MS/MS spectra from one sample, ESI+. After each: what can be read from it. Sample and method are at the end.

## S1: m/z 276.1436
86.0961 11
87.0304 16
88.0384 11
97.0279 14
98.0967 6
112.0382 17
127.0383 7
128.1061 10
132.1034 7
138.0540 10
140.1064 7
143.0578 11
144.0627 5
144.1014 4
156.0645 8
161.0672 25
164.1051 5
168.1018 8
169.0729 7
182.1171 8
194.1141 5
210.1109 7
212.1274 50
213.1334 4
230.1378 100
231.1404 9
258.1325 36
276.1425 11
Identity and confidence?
Ion formula C12H22NO6+; adduct and structure open. Estimated probability 1.00. tR 0.4 min.

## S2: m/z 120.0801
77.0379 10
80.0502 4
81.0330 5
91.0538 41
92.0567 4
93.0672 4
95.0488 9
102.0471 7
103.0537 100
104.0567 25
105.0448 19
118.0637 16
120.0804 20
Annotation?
Ion formula C8H10N+; adduct and structure open. Estimated probability 1.00. tR 0.5 min.

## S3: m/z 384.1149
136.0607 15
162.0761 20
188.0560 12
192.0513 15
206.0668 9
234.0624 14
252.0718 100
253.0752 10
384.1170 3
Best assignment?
C14H17N5O8, seen as [M+H]+. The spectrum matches S-N6-succinyladenosine, O=C(O)CC(Nc1ncnc2c1ncn2C1OC(CO)C(O)C1O)C(=O)O (MSI level 2). tR 0.6 min.

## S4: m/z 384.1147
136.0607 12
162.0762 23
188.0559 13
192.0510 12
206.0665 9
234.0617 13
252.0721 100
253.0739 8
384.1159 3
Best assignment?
The precursor loses C5H8O4 (an anhydropentose) to 252.0721. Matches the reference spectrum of S-N6-succinyladenosine. Formula C14H17N5O8, ion [M+H]+, structure O=C(O)CC(Nc1ncnc2c1ncn2C1OC(CO)C(O)C1O)C(=O)O. tR 0.6 min.

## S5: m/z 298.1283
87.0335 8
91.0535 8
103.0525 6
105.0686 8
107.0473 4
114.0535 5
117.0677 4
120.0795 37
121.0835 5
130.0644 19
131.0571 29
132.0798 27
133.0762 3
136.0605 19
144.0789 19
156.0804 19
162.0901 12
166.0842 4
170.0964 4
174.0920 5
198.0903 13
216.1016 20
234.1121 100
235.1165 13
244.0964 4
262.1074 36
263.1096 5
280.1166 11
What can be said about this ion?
Likely formula C14H19NO6 ([M+H]+, ion C14H20NO6+). Estimated probability 0.99. tR 0.6 min.
Ranked candidates for C14H19NO6 [M+H]+: O=C(O)C(Cc1ccccc1)NCC1(O)OCC(O)C1O, p=28% | O=CC(NC(Cc1ccccc1)C(=O)O)C(O)C(O)CO (in silico), p=5% | O=C(O)C(Cc1ccccc1)N=CC(O)C(O)C(O)CO (in silico), p=3% | something else, p=64%

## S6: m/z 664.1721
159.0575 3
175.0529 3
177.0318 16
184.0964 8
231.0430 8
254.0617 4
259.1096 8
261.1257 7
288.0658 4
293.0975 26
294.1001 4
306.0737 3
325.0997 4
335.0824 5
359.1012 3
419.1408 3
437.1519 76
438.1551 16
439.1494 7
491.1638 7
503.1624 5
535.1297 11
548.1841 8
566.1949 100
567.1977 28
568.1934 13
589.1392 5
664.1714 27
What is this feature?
No annotation. tR 0.7 min.

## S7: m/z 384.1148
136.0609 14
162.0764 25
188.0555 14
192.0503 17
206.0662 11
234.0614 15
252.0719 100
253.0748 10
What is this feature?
C14H17N5O8, seen as [M+H]+. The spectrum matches S-N6-succinyladenosine, O=C(O)CC(Nc1ncnc2c1ncn2C1OC(CO)C(O)C1O)C(=O)O (MSI level 2). tR 0.7 min.

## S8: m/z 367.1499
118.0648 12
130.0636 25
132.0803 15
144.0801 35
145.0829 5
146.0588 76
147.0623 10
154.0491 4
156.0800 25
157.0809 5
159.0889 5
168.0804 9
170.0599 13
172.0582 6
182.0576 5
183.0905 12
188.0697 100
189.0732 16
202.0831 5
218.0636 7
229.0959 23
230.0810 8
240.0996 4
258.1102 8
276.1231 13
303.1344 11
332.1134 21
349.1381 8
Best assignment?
Level 3: C17H22N2O7 | [M+H]+ | 1-beta-D-Glucopyranosyl-L-tryptophan or isomer | NC(Cc1cn(C2OC(CO)C(O)C(O)C2O)c2ccccc12)C(=O)O. tR 0.8 min.

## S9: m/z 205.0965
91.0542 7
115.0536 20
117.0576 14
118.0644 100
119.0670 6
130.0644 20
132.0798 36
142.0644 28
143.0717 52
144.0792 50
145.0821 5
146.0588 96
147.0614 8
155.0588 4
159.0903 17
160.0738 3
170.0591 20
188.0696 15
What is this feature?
[M+H]+, C11H12N2O2, NC(Cc1c[nH]c2ccccc12)C(=O)O, Tryptophan [level 2]. tR 0.9 min.

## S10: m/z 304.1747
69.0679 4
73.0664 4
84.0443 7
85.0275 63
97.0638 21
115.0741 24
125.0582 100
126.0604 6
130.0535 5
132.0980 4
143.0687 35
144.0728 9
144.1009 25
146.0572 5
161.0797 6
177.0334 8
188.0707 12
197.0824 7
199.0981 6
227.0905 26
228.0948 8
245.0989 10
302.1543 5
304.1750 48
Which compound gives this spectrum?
acylcarnitine; CAR 7:1;O2; C14H25NO6; [M+H]+. tR 0.9 min.

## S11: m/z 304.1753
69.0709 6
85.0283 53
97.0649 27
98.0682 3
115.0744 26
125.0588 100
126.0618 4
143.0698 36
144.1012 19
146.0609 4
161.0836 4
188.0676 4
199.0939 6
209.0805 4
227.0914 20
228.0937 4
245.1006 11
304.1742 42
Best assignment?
acylcarnitine; CAR 7:1;O2; C14H25NO6; [M+H]+. tR 0.9 min.

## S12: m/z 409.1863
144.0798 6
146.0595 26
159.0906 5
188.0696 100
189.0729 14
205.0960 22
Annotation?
Ion formula C22H25N4O4+; adduct and structure open. Estimated probability 0.99. tR 1.0 min.
Ranked candidates for C11H12N2O2 [2M+H]+: Tryptophan, NC(Cc1c[nH]c2ccccc12)C(=O)O, p=30% | something else, p=70%

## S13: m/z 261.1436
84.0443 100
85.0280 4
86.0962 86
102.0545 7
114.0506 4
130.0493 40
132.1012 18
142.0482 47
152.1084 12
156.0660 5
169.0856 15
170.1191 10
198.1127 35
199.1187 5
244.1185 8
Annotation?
Neutral losses: C5H7NO3 (pyroglutamic acid) to 132.1012. Characteristic ions: 86.0962 leucine/isoleucine immonium. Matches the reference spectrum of gamma-Glutamylleucine. Formula C11H20N2O5, ion [M+H]+, structure CC(C)CC(NC(=O)CCC(N)C(=O)O)C(=O)O. No standard was run, so an isomer is possible. tR 1.1 min.

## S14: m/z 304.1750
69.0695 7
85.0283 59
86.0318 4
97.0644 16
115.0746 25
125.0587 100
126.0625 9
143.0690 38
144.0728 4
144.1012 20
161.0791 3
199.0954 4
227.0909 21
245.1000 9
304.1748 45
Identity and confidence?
Fragment formulas: 125.0587 C7H9O2+, 85.0283 C4H5O2+. Level 3: CAR 7:1;O2 | C14H25NO6 | [M+H]+. tR 1.2 min.

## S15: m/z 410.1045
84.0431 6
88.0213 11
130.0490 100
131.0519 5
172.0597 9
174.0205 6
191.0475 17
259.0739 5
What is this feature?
Peaks explained: 172.0597 C7H10NO4+, 130.0490 C5H8NO3+, 88.0213 C3H6NS+, 84.0431 C4H6NO+. Likely formula C14H23N3O7S2 ([M+H]+, ion C14H24N3O7S2+). Likely class: Carboxylic acids and derivatives. Estimated probability 0.96. tR 2.0 min.
Ranked candidates for C14H23N3O7S2 [M+H]+: CSCSCC(NC(=O)CCC(NC(C)=O)C(=O)O)C(=O)NCC(=O)O (in silico), p=21% | CSCSCC(NC(=O)C(CCC(=O)O)NC(C)=O)C(=O)NCC(=O)O, p=8% | something else, p=71%

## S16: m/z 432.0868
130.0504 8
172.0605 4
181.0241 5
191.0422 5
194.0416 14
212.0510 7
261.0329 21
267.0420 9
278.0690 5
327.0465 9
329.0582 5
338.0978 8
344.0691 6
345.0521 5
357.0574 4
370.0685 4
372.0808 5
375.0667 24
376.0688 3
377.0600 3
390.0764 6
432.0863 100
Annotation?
Likely formula C14H23N3O7S2 ([M+Na]+, ion C14H23N3NaO7S2+). Estimated probability 0.95. tR 2.2 min.
Ranked candidates for C14H23N3O7S2 [M+Na]+: CCSSCC(NC(=O)CCC(NC(C)=O)C(=O)O)C(=O)NCC(=O)O (in silico), p=20% | something else, p=80%

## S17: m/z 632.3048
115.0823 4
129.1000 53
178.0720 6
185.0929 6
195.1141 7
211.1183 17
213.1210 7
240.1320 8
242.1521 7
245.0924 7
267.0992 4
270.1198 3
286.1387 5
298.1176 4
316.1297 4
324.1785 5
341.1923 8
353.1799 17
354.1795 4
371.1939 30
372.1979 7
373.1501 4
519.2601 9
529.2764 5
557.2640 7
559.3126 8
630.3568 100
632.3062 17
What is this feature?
No confident match or formula. tR 2.7 min.

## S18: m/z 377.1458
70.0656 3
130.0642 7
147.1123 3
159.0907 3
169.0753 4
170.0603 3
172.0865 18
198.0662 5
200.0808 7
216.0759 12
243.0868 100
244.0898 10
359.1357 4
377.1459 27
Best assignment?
Peaks explained: 243.0868 C12H11N4O2+, 216.0759 C11H10N3O2+, 200.0808 C11H10N3O+, 172.0865 C10H10N3+. Riboflavin, Cc1cc2nc3c(=O)[nH]c(=O)nc-3n(CC(O)C(O)C(O)CO)c2cc1C; C17H20N4O6, [M+H]+. No standard was run. Estimated probability 0.92. tR 2.8 min.
Ranked candidates for C17H20N4O6 [M+H]+: Riboflavin, Cc1cc2nc3c(=O)[nH]c(=O)nc-3n(CC(O)C(O)C(O)CO)c2cc1C, p=92% | something else, p=8%

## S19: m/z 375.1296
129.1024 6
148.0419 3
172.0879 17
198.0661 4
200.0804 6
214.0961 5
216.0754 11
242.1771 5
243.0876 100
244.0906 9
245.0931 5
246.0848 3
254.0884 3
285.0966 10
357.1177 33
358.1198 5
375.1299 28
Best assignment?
Main product ions: 357.1177 C17H17N4O5+, 216.0754 C11H10N3O2+. Likely formula C17H18N4O6 ([M+H]+, ion C17H19N4O6+). Likely class: Pteridines and derivatives. Estimated probability 0.97. tR 2.9 min.
Ranked candidates for C17H18N4O6 [M+H]+: Cc1cc2nc3c(=O)[nH]c(=O)nc-3n(CC(O)C(O)C(=O)CO)c2cc1C, p=27% | Cc1cc2nc3c(=O)[nH]c(=O)nc-3n(CC3OC(O)C(O)C3O)c2cc1C, p=6% | something else, p=67%

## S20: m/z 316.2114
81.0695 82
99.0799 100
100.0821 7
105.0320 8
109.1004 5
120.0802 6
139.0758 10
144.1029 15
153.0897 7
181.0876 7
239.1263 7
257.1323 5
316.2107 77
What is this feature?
Fragments: 239.1263 C13H19O4+, 105.0320 C7H5O+, 99.0799 C6H11O+, 81.0695 C6H9+. Ion formula C16H30NO5+; adduct and structure open. Estimated probability 0.99. tR 3.1 min.

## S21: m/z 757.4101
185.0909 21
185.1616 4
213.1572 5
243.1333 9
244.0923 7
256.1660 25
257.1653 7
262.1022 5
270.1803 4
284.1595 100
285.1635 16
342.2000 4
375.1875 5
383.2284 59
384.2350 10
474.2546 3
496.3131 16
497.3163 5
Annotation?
No confident match or formula. tR 3.5 min.

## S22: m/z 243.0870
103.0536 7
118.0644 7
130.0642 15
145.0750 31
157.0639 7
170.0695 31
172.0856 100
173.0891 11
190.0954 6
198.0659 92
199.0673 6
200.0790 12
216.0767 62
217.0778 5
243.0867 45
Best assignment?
[M+H]+ of lumichrome (C12H10N4O2); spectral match. Cc1cc2nc3c(=O)[nH]c(=O)[nH]c3nc2cc1C. tR 3.5 min.

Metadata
Sample origin: Mus musculus
Acquired on: impact
Run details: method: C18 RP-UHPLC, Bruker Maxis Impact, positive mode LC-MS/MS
